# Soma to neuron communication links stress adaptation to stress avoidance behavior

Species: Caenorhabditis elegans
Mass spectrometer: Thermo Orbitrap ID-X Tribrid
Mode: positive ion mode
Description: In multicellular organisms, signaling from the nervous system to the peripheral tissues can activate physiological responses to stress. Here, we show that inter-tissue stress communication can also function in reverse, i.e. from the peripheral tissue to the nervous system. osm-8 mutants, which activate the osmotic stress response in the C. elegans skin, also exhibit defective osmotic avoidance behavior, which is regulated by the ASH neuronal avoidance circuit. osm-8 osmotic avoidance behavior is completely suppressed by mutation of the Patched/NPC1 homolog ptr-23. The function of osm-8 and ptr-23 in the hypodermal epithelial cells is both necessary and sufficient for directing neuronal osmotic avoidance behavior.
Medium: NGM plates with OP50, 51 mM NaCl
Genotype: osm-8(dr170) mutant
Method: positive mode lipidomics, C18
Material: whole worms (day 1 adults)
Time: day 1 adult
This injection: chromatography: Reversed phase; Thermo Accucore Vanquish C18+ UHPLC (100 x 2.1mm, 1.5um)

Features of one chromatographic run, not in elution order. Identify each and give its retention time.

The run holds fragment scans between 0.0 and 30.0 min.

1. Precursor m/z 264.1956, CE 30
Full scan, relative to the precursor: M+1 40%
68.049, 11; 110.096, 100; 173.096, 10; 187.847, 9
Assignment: Ion formula C16H26NO2+; adduct and structure open. Retention time: 73 s.
Peak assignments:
  110.096 C7H12N+
  68.049 C4H6N+

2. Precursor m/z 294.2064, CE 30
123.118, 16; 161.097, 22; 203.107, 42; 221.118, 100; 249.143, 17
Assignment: Ion formula C17H28NO3+; adduct and structure open. Retention time: 104 s.
Peak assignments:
  221.118 C13H17O3+
  123.118 C9H15+

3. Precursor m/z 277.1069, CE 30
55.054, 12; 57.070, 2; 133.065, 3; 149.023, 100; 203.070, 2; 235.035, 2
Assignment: Ion formula C15H17O5+; adduct and structure open. Likely class: Benzene and substituted derivatives. Retention time: 67 s.
Peak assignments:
  149.023 C8H5O3+
  55.054 C4H7+

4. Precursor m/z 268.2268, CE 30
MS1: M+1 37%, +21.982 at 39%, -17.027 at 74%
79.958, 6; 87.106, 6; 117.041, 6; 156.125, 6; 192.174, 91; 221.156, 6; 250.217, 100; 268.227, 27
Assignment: Ion formula probably C16H30NO2+. Retention time: 74 s.
Peak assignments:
  268.227 precursor
  250.217 C16H28NO+
  192.174 C13H22N+

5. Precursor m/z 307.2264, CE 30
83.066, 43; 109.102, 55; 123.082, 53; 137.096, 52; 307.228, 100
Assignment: Ion formula C19H31O3+; adduct and structure open. Retention time: 56 s.
Possible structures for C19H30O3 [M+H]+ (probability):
  CCC=CC(CC)CC1(CC)C=C(CC)C(=CC(=O)OC)O1 (0.18)
  CC1=CC(C)C(C(C)C)OC12OC(C(C)C)=C(C)C(=O)C2C (0.07)
  none of these (0.75)
Peak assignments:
  307.228 precursor
  137.096 C9H13O+
  109.102 C8H13+

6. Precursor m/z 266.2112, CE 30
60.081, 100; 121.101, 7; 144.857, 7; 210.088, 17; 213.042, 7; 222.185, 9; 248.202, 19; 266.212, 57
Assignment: Ion formula C16H28NO2+; adduct and structure open. Retention time: 52 s.
Peak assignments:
  266.212 precursor
  222.185 C14H24NO+
  121.101 C9H13+
  60.081 C3H10N+

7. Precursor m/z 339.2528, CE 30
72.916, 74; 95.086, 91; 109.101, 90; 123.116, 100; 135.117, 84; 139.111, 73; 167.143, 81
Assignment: Ion formula C20H35O4+; adduct and structure open. Retention time: 62 s.
Possible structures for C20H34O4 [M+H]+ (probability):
  Nuapapuin a methyl ester, COC(=O)C(C)C1CCC(C)(CCC2=C(C)CCCC2(C)C)OO1 (0.16)
  none of these (0.84)
Peak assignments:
  167.143 C11H19O+
  139.111 C9H15O+
  135.117 C10H15+
  123.116 C9H15+
  109.101 C8H13+
  95.086 C7H11+

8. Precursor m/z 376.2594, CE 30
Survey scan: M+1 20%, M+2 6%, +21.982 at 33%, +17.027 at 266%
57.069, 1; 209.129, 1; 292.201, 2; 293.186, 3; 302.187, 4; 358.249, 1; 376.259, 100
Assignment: Ion formula C21H34N3O3+; adduct and structure open. Likely class: Benzene and substituted derivatives. Retention time: 62 s.
Peak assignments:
  376.259 precursor
  358.249 C21H32N3O2+
  302.187 C19H26O3+•
  293.186 C16H25N2O3+
  292.201 C16H26N3O2+
  209.129 C11H17N2O2+
  57.069 C4H9+

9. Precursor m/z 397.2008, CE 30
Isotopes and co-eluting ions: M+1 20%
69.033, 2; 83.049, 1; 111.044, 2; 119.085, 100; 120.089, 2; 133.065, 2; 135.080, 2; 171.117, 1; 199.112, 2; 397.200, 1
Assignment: Ion formula C24H29O5+; adduct and structure open. Retention time: 73 s.
Possible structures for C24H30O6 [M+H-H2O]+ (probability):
  Dimethyldibenzylidene sorbitol, Cc1ccc(C2OC3COC(c4ccc(C)c(C)c4)OC3C(C(O)CO)O2)cc1C (0.21)
  Cc1ccc(C)c(C2OC3COC(c4cc(C)ccc4C)OC3C(C(O)CO)O2)c1 (0.07)
  none of these (0.72)
Peak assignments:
  397.200 precursor
  119.085 C9H11+

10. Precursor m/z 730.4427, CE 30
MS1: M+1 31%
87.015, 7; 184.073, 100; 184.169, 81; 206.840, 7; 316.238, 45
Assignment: Formula only (level 4): ion C41H65NO8P+; adduct uncertain. Retention time: 58 s.
Peak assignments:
  184.169 C11H22NO+
  184.073 C5H15NO4P+

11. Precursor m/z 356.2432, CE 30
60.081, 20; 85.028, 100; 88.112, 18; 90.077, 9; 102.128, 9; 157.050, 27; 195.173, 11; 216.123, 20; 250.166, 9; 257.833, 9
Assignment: Ion formula C19H34NO5+; adduct and structure open. Likely class: Fatty Acyls. Retention time: 72 s.
Peak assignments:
  216.123 C10H18NO4+
  195.173 C13H23O+
  157.050 C7H9O4+
  102.128 C6H16N+
  88.112 C5H14N+
  85.028 C4H5O2+
  60.081 C3H10N+

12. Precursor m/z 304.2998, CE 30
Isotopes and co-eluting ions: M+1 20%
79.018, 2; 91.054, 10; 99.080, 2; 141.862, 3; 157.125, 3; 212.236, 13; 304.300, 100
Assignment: Ion formula C21H38N+; adduct and structure open. Likely class: Benzene and substituted derivatives. Retention time: 85 s.
Peak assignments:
  304.300 precursor
  212.236 C14H30N+
  91.054 C7H7+

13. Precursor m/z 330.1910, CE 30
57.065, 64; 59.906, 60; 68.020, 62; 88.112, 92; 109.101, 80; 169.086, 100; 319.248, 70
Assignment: Ion formula C16H28NO6+; adduct and structure open. Retention time: 85 s.
Possible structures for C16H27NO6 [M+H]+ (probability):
  Gabapentin enacarbil, CC(OC(=O)NCC1(CC(=O)O)CCCCC1)OC(=O)C(C)C (0.29)
  none of these (0.71)
Peak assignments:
  169.086 C9H13O3+
  109.101 C8H13+
  88.112 C5H14N+

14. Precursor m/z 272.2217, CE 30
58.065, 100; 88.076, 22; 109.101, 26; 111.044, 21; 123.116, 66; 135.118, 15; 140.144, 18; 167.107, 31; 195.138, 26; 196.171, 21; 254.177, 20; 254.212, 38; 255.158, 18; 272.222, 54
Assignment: Ion formula C15H30NO3+; adduct and structure open. Retention time: 52 s.
Peak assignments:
  272.222 precursor
  254.212 C15H28NO2+
  195.138 C12H19O2+
  140.144 C9H18N+
  123.116 C9H15+
  111.044 C6H7O2+
  109.101 C8H13+
  88.076 C4H10NO+
  58.065 C3H8N+

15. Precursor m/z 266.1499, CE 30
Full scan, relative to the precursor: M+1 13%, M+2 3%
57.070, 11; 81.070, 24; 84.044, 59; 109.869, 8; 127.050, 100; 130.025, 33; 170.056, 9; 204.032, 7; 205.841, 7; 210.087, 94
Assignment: Likely formula C13H19N3O3 ([M+H]+, ion C13H20N3O3+). Retention time: 100 s.
Possible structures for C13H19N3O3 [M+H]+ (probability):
  C=CCn1c(=O)n(CC=C)c(=O)n(C(C)(C)C)c1=O (in silico) (0.10)
  1-butyl-3,5-bis(prop-2-enyl)-1,3,5-triazinane-2,4,6-trione, C=CCn1c(=O)n(CC=C)c(=O)n(CCCC)c1=O (0.04)
  none of these (0.86)
Peak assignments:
  210.087 C9H12N3O3+
  170.056 C6H8N3O3+
  130.025 C3H4N3O3+
  127.050 C5H7N2O2+
  84.044 C4H6NO+
  81.070 C6H9+
  57.070 C4H9+

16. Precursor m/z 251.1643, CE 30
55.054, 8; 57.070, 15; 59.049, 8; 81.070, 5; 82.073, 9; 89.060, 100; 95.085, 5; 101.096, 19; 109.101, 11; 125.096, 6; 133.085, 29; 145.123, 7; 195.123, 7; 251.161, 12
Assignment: Likely formula C15H22O3 ([M+H]+, ion C15H23O3+). Retention time: 54 s.
Peak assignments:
  145.123 C8H17O2+
  125.096 C8H13O+
  109.101 C8H13+
  101.096 C6H13O+
  95.085 C7H11+
  81.070 C6H9+
  59.049 C3H7O+
  57.070 C4H9+
  55.054 C4H7+

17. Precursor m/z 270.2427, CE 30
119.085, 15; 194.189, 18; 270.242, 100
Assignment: Ion formula C16H32NO2+; adduct and structure open. Retention time: 81 s.
Peak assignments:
  270.242 precursor
  194.189 C13H24N+
  119.085 C9H11+

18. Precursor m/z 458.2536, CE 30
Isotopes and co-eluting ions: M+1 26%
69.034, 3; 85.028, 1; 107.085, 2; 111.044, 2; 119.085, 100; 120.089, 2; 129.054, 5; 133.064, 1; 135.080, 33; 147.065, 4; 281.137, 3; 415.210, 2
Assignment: Formula only (level 4): ion C26H36NO6+; adduct uncertain. Retention time: 71 s.
Peak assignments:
  147.065 C6H11O4+
  135.080 C9H11O+
  129.054 C6H9O3+
  119.085 C9H11+

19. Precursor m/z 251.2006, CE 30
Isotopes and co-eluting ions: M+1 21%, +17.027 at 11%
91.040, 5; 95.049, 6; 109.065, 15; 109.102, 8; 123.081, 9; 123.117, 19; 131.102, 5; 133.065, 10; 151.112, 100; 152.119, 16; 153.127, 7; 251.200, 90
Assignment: Ion formula C16H27O2+; adduct and structure open. Retention time: 97 s.
Peak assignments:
  251.200 precursor
  153.127 C10H17O+
  151.112 C10H15O+
  133.065 C9H9O+
  123.117 C9H15+
  123.081 C8H11O+
  109.102 C8H13+
  109.065 C7H9O+
  95.049 C6H7O+

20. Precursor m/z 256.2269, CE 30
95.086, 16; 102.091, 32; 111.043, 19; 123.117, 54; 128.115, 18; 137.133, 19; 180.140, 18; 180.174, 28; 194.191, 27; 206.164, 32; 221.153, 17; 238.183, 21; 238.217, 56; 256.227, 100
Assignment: Ion formula C15H30NO2+; adduct and structure open. Retention time: 56 s.
Peak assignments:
  256.227 precursor
  238.217 C15H28NO+
  194.191 C13H24N+
  180.174 C12H22N+
  137.133 C10H17+
  123.117 C9H15+
  111.043 C6H7O2+
  95.086 C7H11+

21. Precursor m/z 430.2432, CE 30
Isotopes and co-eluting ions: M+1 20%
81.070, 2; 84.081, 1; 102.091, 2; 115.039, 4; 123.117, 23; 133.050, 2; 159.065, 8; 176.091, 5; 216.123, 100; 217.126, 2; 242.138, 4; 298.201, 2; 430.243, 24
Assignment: Ion formula C21H36NO8+; adduct and structure open. Likely class: Carboxylic acids and derivatives. Retention time: 66 s.
Peak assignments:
  430.243 precursor
  216.123 C10H18NO4+
  176.091 C7H14NO4+
  159.065 C7H11O4+
  123.117 C9H15+
  115.039 C5H7O3+

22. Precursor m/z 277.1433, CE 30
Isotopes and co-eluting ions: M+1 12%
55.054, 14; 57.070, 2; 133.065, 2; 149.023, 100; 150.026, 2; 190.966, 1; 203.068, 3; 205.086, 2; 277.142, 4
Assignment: Ion formula C16H21O4+; adduct and structure open. Likely class: Benzene and substituted derivatives. Retention time: 65 s.
Peak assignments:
  277.142 precursor
  149.023 C8H5O3+
  55.054 C4H7+

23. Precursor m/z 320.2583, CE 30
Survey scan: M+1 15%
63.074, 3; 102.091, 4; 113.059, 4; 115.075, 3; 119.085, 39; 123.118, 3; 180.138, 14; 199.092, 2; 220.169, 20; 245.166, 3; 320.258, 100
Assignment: Likely formula C20H33NO2 ([M+H]+, ion C20H34NO2+). Retention time: 54 s.
Peak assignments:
  320.258 precursor
  220.169 C14H22NO+
  180.138 C11H18NO+
  119.085 C9H11+
  115.075 C6H11O2+
  113.059 C6H9O2+
  102.091 C5H12NO+

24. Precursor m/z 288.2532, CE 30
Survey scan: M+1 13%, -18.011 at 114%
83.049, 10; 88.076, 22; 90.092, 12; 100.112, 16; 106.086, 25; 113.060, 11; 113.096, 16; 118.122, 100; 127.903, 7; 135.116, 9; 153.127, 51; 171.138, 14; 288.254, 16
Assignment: Ion formula probably C16H34NO3+. Retention time: 59 s.
Peak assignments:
  288.254 precursor
  171.138 C10H19O2+
  153.127 C10H17O+
  135.116 C10H15+
  118.122 C6H16NO+
  113.096 C7H13O+
  113.060 C6H9O2+
  106.086 C4H12NO2+
  100.112 C6H14N+
  90.092 C4H12NO+
  88.076 C4H10NO+
  83.049 C5H7O+

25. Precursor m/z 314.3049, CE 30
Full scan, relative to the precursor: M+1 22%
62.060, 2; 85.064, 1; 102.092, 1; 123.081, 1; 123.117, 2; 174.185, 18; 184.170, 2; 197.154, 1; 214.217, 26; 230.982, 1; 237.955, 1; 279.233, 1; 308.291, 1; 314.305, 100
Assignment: Likely formula C19H39NO2 ([M+H]+, ion C19H40NO2+). Retention time: 74 s.
Peak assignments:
  314.305 precursor
  214.217 C13H28NO+
  184.170 C11H22NO+
  174.185 C10H24NO+
  123.117 C9H15+
  123.081 C8H11O+
  102.092 C5H12NO+
  85.064 C5H9O+
  62.060 C2H8NO+

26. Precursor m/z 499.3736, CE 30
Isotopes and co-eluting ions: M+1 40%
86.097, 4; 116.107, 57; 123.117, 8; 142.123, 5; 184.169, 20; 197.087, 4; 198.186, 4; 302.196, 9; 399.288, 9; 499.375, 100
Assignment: Likely formula C27H50N2O6 ([M+H]+, ion C27H51N2O6+). Retention time: 56 s.
Peak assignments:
  499.375 precursor
  399.288 C26H39O3+
  302.196 C15H28NO5+
  184.169 C11H22NO+
  142.123 C8H16NO+
  123.117 C9H15+
  116.107 C6H14NO+
  86.097 C5H12N+

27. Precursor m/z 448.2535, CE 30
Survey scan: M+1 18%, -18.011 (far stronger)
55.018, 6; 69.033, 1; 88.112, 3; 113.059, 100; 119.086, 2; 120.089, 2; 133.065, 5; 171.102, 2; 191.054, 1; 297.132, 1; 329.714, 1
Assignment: Ion formula C21H38NO9+; adduct and structure open. Another ion of the same compound would help confirm this. Retention time: 67 s.
Peak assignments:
  133.065 C9H9O+
  113.059 C6H9O2+
  55.018 C3H3O+

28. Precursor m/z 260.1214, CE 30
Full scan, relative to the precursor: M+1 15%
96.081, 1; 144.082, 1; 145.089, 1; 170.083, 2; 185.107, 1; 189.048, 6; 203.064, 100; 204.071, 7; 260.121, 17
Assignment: The ion is best explained as C14H18N3S+. Retention time: 70 s.
Peak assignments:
  260.121 precursor
  203.064 C11H11N2S+
  189.048 C10H9N2S+

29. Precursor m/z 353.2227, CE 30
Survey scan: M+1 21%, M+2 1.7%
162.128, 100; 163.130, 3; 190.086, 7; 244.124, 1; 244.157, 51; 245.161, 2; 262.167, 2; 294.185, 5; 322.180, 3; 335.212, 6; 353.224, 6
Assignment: Ion formula C22H29N2O2+; adduct and structure open. Likely class: Oxazinanes. Retention time: 55 s.
Peak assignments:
  353.224 precursor
  335.212 C22H27N2O+
  294.185 C20H24NO+
  244.157 C15H20N2O+•
  190.086 C11H12NO2+
  162.128 C11H16N+

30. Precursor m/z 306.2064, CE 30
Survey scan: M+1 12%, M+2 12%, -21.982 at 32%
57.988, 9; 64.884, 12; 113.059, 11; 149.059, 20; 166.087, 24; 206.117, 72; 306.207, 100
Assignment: Ion formula C18H28NO3+; adduct and structure open. Retention time: 61 s.
Peak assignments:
  306.207 precursor
  206.117 C12H16NO2+
  166.087 C9H12NO2+
  149.059 C9H9O2+
  113.059 C6H9O2+

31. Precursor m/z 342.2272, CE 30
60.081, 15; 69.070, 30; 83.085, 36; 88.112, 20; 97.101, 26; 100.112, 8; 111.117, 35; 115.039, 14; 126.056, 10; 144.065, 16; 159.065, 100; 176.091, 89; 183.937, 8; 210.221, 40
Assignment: Ion formula C18H32NO5+; adduct and structure open. Retention time: 52 s.
Peak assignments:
  210.221 C14H28N+
  176.091 C7H14NO4+
  159.065 C7H11O4+
  144.065 C6H10NO3+
  126.056 C6H8NO2+
  115.039 C5H7O3+
  111.117 C8H15+
  100.112 C6H14N+
  97.101 C7H13+
  88.112 C5H14N+
  83.085 C6H11+
  69.070 C5H9+
  60.081 C3H10N+

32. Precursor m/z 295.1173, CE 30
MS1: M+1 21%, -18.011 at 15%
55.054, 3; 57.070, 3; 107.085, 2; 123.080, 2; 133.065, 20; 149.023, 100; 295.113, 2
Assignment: Ion formula probably C15H19O6+. Retention time: 60 s.
Peak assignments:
  149.023 C8H5O3+
  133.065 C9H9O+
